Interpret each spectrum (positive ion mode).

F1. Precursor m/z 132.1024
Masse 58.070, Int. 14
Masse 60.080, Int. 168 C3H10N+ loss of C3H4O2
Masse 61.083, Int. 6
Masse 71.071, Int. 15
Masse 73.028, Int. 185 C3H5O2+ loss of C3H9N
Masse 74.030, Int. 21
Masse 79.042, Int. 11
Masse 107.066, Int. 14
Masse 116.065, Int. 15
Masse 132.102, Int. 999 C6H14NO2+ (precursor)
What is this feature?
Composition C6H14NO2+; not identified further. Confidence 1.00. Retention 241 s.
Candidates, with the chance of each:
  2-formyloxyethyl(trimethyl)azanium, C[N+](C)(C)CCOC=O as [M]+ 0.18
  Beta-alanine betaine, C[N+](C)(C)CCC(=O)[O-] as [M+H]+ 0.05
  other 0.77

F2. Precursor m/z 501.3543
Masse 71.083, Int. 40
Masse 84.044, Int. 212 C4H6NO+
Masse 85.026, Int. 103
Masse 85.047, Int. 55
Masse 86.095, Int. 168 C5H12N+
Masse 97.099, Int. 57
Masse 102.055, Int. 999 C4H8NO2+
Masse 103.063, Int. 114
Masse 104.059, Int. 41
Masse 130.045, Int. 58
Masse 132.104, Int. 258
Masse 145.066, Int. 58
Masse 172.060, Int. 67 C7H10NO4+
Masse 198.127, Int. 45 C14H16N+
Masse 223.208, Int. 115
Masse 224.203, Int. 52
Masse 240.231, Int. 493 C15H30NO+
Masse 241.236, Int. 93
Masse 243.134, Int. 40 C11H19N2O4+
Masse 258.240, Int. 158 C15H32NO2+
Masse 342.261, Int. 358 C19H36NO4+ loss of C7H13NO3
Masse 343.269, Int. 123
Masse 347.148, Int. 64
Masse 370.259, Int. 348 C20H36NO5+ loss of C6H13NO2
Masse 371.259, Int. 166 C24H35O3+ loss of C2H14N2O4
Masse 445.267, Int. 41
Masse 446.275, Int. 41
Masse 448.237, Int. 38
What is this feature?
Likely formula C26H48N2O7 ([M+H]+, ion C26H49N2O7+). Likely class: Carboxylic acids and derivatives. Confidence 0.95. Retention 138 s.

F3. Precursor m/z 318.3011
Masse 71.085, Int. 170 C5H11+
Masse 85.102, Int. 62 C6H13+
Masse 88.076, Int. 34 C4H10NO+
Masse 89.058, Int. 528
Masse 91.076, Int. 23 C4H11O2+
Masse 107.067, Int. 43
Masse 122.082, Int. 69 C4H12NO3+ loss of C14H28
Masse 127.146, Int. 143 C9H19+ loss of C9H21NO3
Masse 133.086, Int. 176
Masse 171.175, Int. 50 C11H23O+ loss of C7H17NO2
Masse 173.818, Int. 17
Masse 177.114, Int. 90
Masse 195.123, Int. 235
Masse 215.204, Int. 60
Masse 234.924, Int. 17
Masse 270.282, Int. 27
Masse 286.877, Int. 19
Masse 318.299, Int. 999 C18H40NO3+ (precursor)
Identity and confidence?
Composition C18H40NO3+; not identified further. Confidence 0.95. Retention 134 s.

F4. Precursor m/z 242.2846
Masse 57.070, Int. 698 C4H9+ loss of C12H27N
Masse 58.073, Int. 104
Masse 71.086, Int. 999 C5H11+ loss of C11H25N
Masse 85.100, Int. 178 C6H13+ loss of C10H23N
Masse 86.101, Int. 278
Masse 160.122, Int. 110
Which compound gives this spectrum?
Composition C16H36N+; not identified further. Confidence 1.00. Retention 154 s.

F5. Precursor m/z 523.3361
Masse 57.034, Int. 35 C3H5O+
Masse 57.069, Int. 18 C4H9+
Masse 83.083, Int. 12
Masse 86.099, Int. 37
Masse 157.119, Int. 21
Masse 307.130, Int. 18
Masse 325.110, Int. 23
Masse 331.218, Int. 17 C14H32N2NaO5+ loss of C12H16O2
Masse 364.254, Int. 14
Masse 392.247, Int. 91
Masse 393.232, Int. 13 C19H34N2NaO5+ loss of C7H14O2
Masse 394.239, Int. 23
Masse 410.252, Int. 115
Masse 411.248, Int. 47
Masse 423.181, Int. 8
Masse 451.266, Int. 8 C23H40NaO7+ loss of C3H8N2
Masse 453.444, Int. 12
Masse 478.097, Int. 13
Masse 508.285, Int. 8
Masse 523.334, Int. 999 C26H48N2NaO7+ (precursor)
Which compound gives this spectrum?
Likely formula C26H48N2O7 ([M+Na]+, ion C26H48N2NaO7+). This ion alone may not settle the call. Confidence 0.91. Retention 138 s.

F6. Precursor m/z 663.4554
Masse 57.069, Int. 15
Masse 131.083, Int. 7
Masse 327.088, Int. 7
Masse 439.202, Int. 12 C26H32O4P+
Masse 495.260, Int. 34
Masse 496.270, Int. 8
Masse 551.328, Int. 27 C34H48O4P+ loss of C8H16
Masse 552.341, Int. 10
Masse 553.332, Int. 5
Masse 607.391, Int. 119 C38H56O4P+ loss of C4H8
Masse 608.403, Int. 44
Masse 609.402, Int. 20 C38H58O4P+ loss of C4H6
Masse 660.289, Int. 5
Masse 663.455, Int. 999 C42H64O4P+ (precursor)
Best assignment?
Level 3: C42H63O4P | [M+H]+ | Tris(2,4-di-tert-butylphenyl)phosphate or isomer | CC(C)(C)c1ccc(OP(=O)(Oc2ccc(C(C)(C)C)cc2C(C)(C)C)Oc2ccc(C(C)(C)C)cc2C(C)(C)C)c(C(C)(C)C)c1. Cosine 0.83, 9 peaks. Retention 224 s.

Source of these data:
Organism or sample type: Antarctic bacteria
Mass spectrometer: Agilent QTOF
Sample: treatment: untreated control; medium: M1
Project: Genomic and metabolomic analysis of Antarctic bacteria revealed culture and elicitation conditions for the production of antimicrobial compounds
Tags: Metabolome, Antarctic, Bacteria
